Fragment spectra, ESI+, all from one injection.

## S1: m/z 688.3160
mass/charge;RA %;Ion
184.072;16;
197.063;13;
205.980;11;
220.005;11;
221.119;11;
262.036;12;
335.250;14;
373.155;15;
438.240;17;
451.142;8;
452.265;11;
458.123;13;
460.679;21;
510.297;100;
511.306;40;
512.304;9;
525.322;11;C31H39N7O+•
526.378;11;
537.156;8;
547.271;8;
550.369;15;
569.331;8;
570.333;9;
575.797;12;
595.244;16;C33H32FN6O4+ loss of C2H8FN3
596.246;10;
597.103;8;
612.259;38;C32H33FN8O4+•
613.275;16;C34H35F2N6O3+ loss of CH5N3O
625.199;9;
629.561;11;
632.296;10;
633.053;11;
649.231;10;
670.302;14;C35H38F2N9O3+ loss of H2O
684.960;9;
Call: Level 4: C35H39F2N9O4 | [M+H]+. Observed at 360 s.

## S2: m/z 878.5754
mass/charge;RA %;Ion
188.096;3;
189.215;2;
206.099;3;
220.035;5;
239.234;2;
268.059;2;
283.020;22;C8H12O9P+
286.990;17;
287.989;2;
304.063;3;
313.279;2;
320.275;2;
325.206;1;
339.285;1;
402.989;1;
461.197;2;
514.402;1;
531.351;1;
575.502;100;C37H67O4+
576.508;44;
577.286;1;
577.511;9;
578.520;5;
578.565;1;
597.490;3;
599.502;6;C39H67O4+
600.497;2;
601.271;2;
603.462;2;
619.474;3;
621.491;2;
651.352;2;
734.916;2;
739.432;2;
759.465;2;
819.504;1;
Call: Likely formula C45H84NO13P ([M+H]+, ion C45H85NO13P+). Class: Glycerophospholipids. (p = 0.93). Observed at 726 s.
Possible structures for C45H84NO13P [M+H]+ (probability): CCCCCC=CCC=CCCCCCCCC(=O)OC(COC(=O)CCCCCCCCCCCCCCC)COP(=O)(O)OCCNCC1(O)OCC(O)C(O)C1O (30%); not listed (70%)

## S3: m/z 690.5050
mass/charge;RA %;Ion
175.146;6;
179.175;6;
184.084;5;
189.174;7;
221.227;6;C16H29+
233.189;3;
239.239;9;
251.231;3;
252.266;5;
263.228;4;
265.253;5;C18H33O+
313.260;6;
314.275;4;
319.262;7;C21H35O2+
360.781;5;
378.307;6;
379.332;4;C21H48O3P+
381.315;4;
423.365;4;
433.286;4;
435.278;6;
436.189;8;
484.369;5;
533.324;5;C27H50O8P+ loss of C10H23N
550.485;3;
573.521;4;
575.505;100;
576.500;27;C36H66NO4+ loss of CH7O4P
577.510;18;
589.527;4;
590.530;6;
591.517;4;
595.469;6;C32H68O7P+ loss of C5H5NO
607.596;4;
687.437;4;
688.585;4;
Call: Ion formula C37H73NO8P+; adduct and structure open. Class: Glycerophospholipids. (p = 0.98). Observed at 725 s.

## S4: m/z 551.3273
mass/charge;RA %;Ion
223.195;8;
267.145;4;
269.158;8;
281.131;6;C22H17+
282.281;7;
291.206;6;
296.272;4;
299.059;12;
313.230;7;
327.077;37;C18H16O4P+
328.074;9;
329.089;4;
381.149;6;
383.141;77;C22H24O4P+ loss of C12H24
383.658;3;
384.149;21;C22H25O4P+•
385.142;5;
413.270;4;
439.203;100;C26H32O4P+ loss of C8H16
439.350;4;
439.504;5;
440.205;23;
441.216;6;
446.154;6;
475.459;4;
481.165;2;
491.406;3;
495.253;5;
496.275;7;
506.566;5;
525.845;5;
532.114;4;
549.497;7;
Call: Likely formula C34H47O4P ([M+H]+, ion C34H48O4P+). (p = 0.92). Observed at 597 s.
Possible structures for C34H47O4P [M+H]+ (probability): bis(2,4-ditert-butylphenyl) phenyl phosphate, CC(C)(C)c1ccc(OP(=O)(Oc2ccccc2)Oc2ccc(C(C)(C)C)cc2C(C)(C)C)c(C(C)(C)C)c1 (21%); CC(C)(C)c1ccc(OP(=O)(Oc2ccc(C(C)(C)C)cc2)Oc2ccc(C(C)(C)C)cc2C(C)(C)C)cc1 (in silico) (3%); not listed (76%)

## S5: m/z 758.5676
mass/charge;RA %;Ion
184.073;100;C5H15NO4P+
185.073;8;
186.075;4;
195.010;5;
236.146;4;
254.846;3;
279.274;4;
319.043;4;
328.065;4;
341.199;3;
408.175;3;
412.336;3;
438.325;4;
458.780;4;
470.332;3;
476.266;3;
477.390;3;
496.363;7;
499.381;4;
532.302;3;
553.435;4;
571.320;4;
571.455;3;
575.506;15;
576.509;7;
613.517;7;C40H69O4+ loss of C2H12NO4P
617.544;13;
618.549;8;
619.550;4;
669.510;3;
719.452;3;
723.542;4;
724.582;5;
736.586;6;
755.568;3;
756.565;5;
Call: Ion formula C42H81NO8P+; adduct and structure open. Class: Glycerophospholipids. (p = 0.91). Observed at 486 s.

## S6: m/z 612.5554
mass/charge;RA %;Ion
177.166;13;
187.146;5;
222.232;10;
224.230;10;
239.240;6;
248.248;11;
252.175;7;
257.239;12;
265.162;11;
265.246;18;
266.088;3;
313.274;94;C19H37O3+
313.324;10;
314.281;9;
339.287;37;
340.291;6;
355.057;9;
356.066;9;
405.330;9;
427.436;9;
446.273;12;
486.257;9;
518.508;9;
566.321;8;
570.454;9;
571.446;9;
577.518;100;C37H69O4+ loss of H2O + NH3
578.526;29;
579.529;11;
591.516;7;
596.954;3;
609.319;9;
610.341;20;
610.500;11;
610.591;10;
612.562;9;C37H74NO5+ precursor
Call: diacylglycerol; DG 16:0_18:1; C37H70O5; [M+NH4]+. Chain lengths come from the fragments; sn-positions and double-bond positions are open. Observed at 576 s.

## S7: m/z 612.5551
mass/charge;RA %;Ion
177.088;30;
213.078;17;
213.151;12;C15H19N+•
221.039;11;
237.141;9;
239.056;38;
239.234;12;
247.242;12;C18H31+
258.246;12;
263.243;16;
277.225;9;
282.277;14;
293.171;8;
308.288;14;
313.273;55;C19H37O3+
314.279;25;
338.169;11;
339.287;100;
340.283;13;C20H38NO3+
358.161;8;
365.326;13;
383.144;7;
415.032;8;
429.113;6;
440.205;8;
464.324;7;
500.248;14;
533.331;13;
577.516;23;C37H69O4+ loss of H2O + NH3
578.523;10;
594.405;11;
609.299;9;
609.343;7;
609.411;15;
610.518;8;
610.598;8;
Call: Lipid: DG 16:0_18:1 (C37H70O5, [M+NH4]+). Double-bond positions are not determined. Observed at 607 s.

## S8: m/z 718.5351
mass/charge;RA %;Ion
185.115;7;
239.238;16;C16H31O+
240.237;17;
253.252;12;C17H33O+
264.238;7;
270.203;12;
291.120;8;C9H24O8P+
295.115;7;
296.277;10;
306.271;8;
307.280;7;
308.294;9;C20H38NO+
308.765;7;
313.275;7;
391.282;7;C24H39O4+
435.192;7;
461.222;7;
539.433;7;
552.192;7;
560.352;9;
575.503;100;C37H67O4+ loss of C2H10NO4P
575.644;9;
576.505;36;
577.521;67;C37H69O4+ loss of C2H8NO4P
578.515;62;C36H68NO4+ loss of C3H9O4P
579.521;10;
599.497;7;
602.341;9;
604.535;11;
619.345;7;
623.478;7;C37H68O5P+ loss of C2H9NO3
661.379;8;
696.339;8;
697.366;7;
714.530;7;
715.427;11;
Call: Ion formula C39H77NO8P+; adduct and structure open. Class: Glycerophospholipids. (p = 0.91). Observed at 497 s.

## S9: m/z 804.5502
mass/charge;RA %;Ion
184.074;8;
246.230;2;
263.239;3;
285.178;2;
293.251;2;
304.115;2;
375.010;2;
377.311;2;
378.321;2;
402.397;2;
439.225;3;
447.335;2;
451.310;2;
465.235;5;
480.376;2;
502.352;2;
505.397;2;
524.323;5;
575.505;3;
576.513;2;
599.503;25;
600.504;8;
621.484;100;
622.488;33;
623.488;5;
635.460;3;
719.683;2;
734.587;2;
745.476;45;C41H71NaO8P+ loss of C3H9N
746.485;15;C41H72NaO8P+•
747.482;4;
748.494;4;
751.581;4;
802.526;2;
802.636;3;
804.543;29;C44H80NNaO8P+ precursor
Call: Ion formula C44H80NNaO8P+; adduct and structure open. Class: Glycerophospholipids. (p = 0.99). Observed at 539 s.

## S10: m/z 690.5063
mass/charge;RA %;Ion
181.013;7;C8H5O5+
189.167;5;
193.133;10;
202.108;5;
249.164;8;C19H21+
261.220;5;
263.237;6;C18H31O+
266.210;10;
279.282;6;
280.262;6;C18H34NO+
288.184;5;
307.146;6;C17H24O3P+
312.251;7;
313.274;8;C19H37O3+
363.258;6;
411.360;9;
418.262;11;
437.334;6;
472.355;7;C26H51NO4P+
519.387;6;
522.377;8;
572.502;8;
575.502;100;
576.511;31;C33H71NO4P+ loss of C4H2O4
577.511;11;
578.349;5;
579.344;9;
579.523;11;
590.387;7;
591.492;9;
611.013;6;
687.486;6;
688.462;11;
688.594;6;
688.613;8;
690.511;8;C37H73NO8P+ precursor
Call: Ion formula C37H73NO8P+; adduct and structure open. Class: Glycerophospholipids. (p = 0.95). Observed at 614 s.

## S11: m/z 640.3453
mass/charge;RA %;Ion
177.158;2;
188.091;27;C8H14NO4+
188.118;2;
206.102;4;C8H16NO5+
207.111;2;
208.185;2;
220.036;10;C7H11NO5P+
220.218;2;
221.041;3;
254.145;2;
263.232;2;
276.060;3;
285.087;2;
294.075;11;
306.083;3;
306.275;2;
319.265;2;
324.082;3;
337.273;100;C21H37O3+
338.278;25;
366.009;2;
412.078;2;
417.229;3;
441.229;2;
521.736;2;
532.241;3;
538.290;18;
539.294;8;
546.122;2;
547.214;2;
556.303;14;C28H47NO8P+ loss of CH8O4
557.318;5;
586.309;3;
587.316;2;
594.992;2;
638.359;2;
Call: Likely formula C29H54NO12P ([M+H]+, ion C29H55NO12P+). Class: Glycerophospholipids. (p = 0.92). Observed at 368 s.
Possible structures for C29H54NO12P [M+H]+ (probability): CCCCCC=CCC=CCCCCCCCC(=O)OCC(O)COP(=O)(O)OCCNCC1(O)OCC(O)C(O)C1O (44%); CCCCCC=CCC=CCCCCCCCC(=O)OC(CO)COP(=O)(O)OCCNCC1(O)OCC(O)C(O)C1O (27%); Hexosyl LPE 18:2, CCCCCC=CCC=CCCCCCCCC(=O)OC(CO)COP(=O)(O)OCCNC1OC(CO)C(O)C(O)C1O (6%); not listed (23%)

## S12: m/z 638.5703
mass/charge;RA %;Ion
192.151;6;
223.143;6;
247.246;7;
248.241;7;
263.142;6;
264.119;14;
265.252;27;C18H33O+
269.262;8;
282.132;6;
290.252;9;
324.967;5;
339.289;100;C21H39O3+
340.294;29;
342.323;5;
345.243;10;C22H33O3+
361.044;4;
378.362;11;
404.353;9;
417.241;6;
426.290;8;
444.354;7;
484.255;4;
505.307;8;
526.172;6;
567.132;4;
583.357;6;
598.652;6;
603.532;60;C39H71O4+ loss of H2O + NH3
604.528;13;C38H70NO4+ loss of CH6O
604.575;9;
605.537;12;
618.577;7;
621.353;8;
635.458;19;
635.524;5;
636.449;14;
Call: Level 3: DG 18:1_18:1 | C39H72O5 | [M+NH4]+. Observed at 589 s.

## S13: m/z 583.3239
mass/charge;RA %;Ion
199.142;3;
200.157;3;
245.151;3;
280.900;2;
283.143;2;
301.214;4;
302.138;3;
303.156;100;C16H24NaO4+
304.158;16;
305.162;3;
307.128;3;
310.103;3;
310.770;3;
317.390;3;
321.164;59;
322.174;22;
328.075;3;
337.127;2;
346.165;2;
353.161;3;
359.129;3;
381.075;2;
398.993;2;
400.986;3;
411.105;3;
444.332;3;
457.180;2;
461.133;2;
471.008;2;
488.270;3;
504.197;2;
505.070;3;
505.975;3;
506.177;3;
552.311;2;
580.344;3;
Call: Ion formula C32H48NaO8+; adduct and structure open. Another ion of the same compound would help confirm this. (p = 0.94). Observed at 265 s.

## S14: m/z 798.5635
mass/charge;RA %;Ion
184.074;100;C5H15NO4P+
184.824;1;
185.075;13;
195.011;2;
221.072;1;
250.245;2;
313.069;1;
332.144;1;
378.188;1;
417.218;1;
446.291;1;
474.373;1;
498.372;3;
502.329;1;
511.362;1;
521.324;1;
550.475;1;
564.507;1;
599.496;2;
621.491;2;
653.454;1;
711.524;2;
724.527;1;
750.561;1;
759.476;1;
769.580;1;
776.608;1;
778.085;1;
780.553;10;C44H79NO8P+ loss of H2O
781.558;5;
782.561;2;
783.570;2;
795.606;2;
796.543;5;
796.646;1;
798.561;3;C44H81NO9P+ precursor
Call: Lipid PC 36:4;O (C44H80NO9P, [M+H]+); chains and positions are not fixed. (p = 0.90). Observed at 529 s.

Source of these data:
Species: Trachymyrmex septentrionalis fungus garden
MS platform: maXis
Study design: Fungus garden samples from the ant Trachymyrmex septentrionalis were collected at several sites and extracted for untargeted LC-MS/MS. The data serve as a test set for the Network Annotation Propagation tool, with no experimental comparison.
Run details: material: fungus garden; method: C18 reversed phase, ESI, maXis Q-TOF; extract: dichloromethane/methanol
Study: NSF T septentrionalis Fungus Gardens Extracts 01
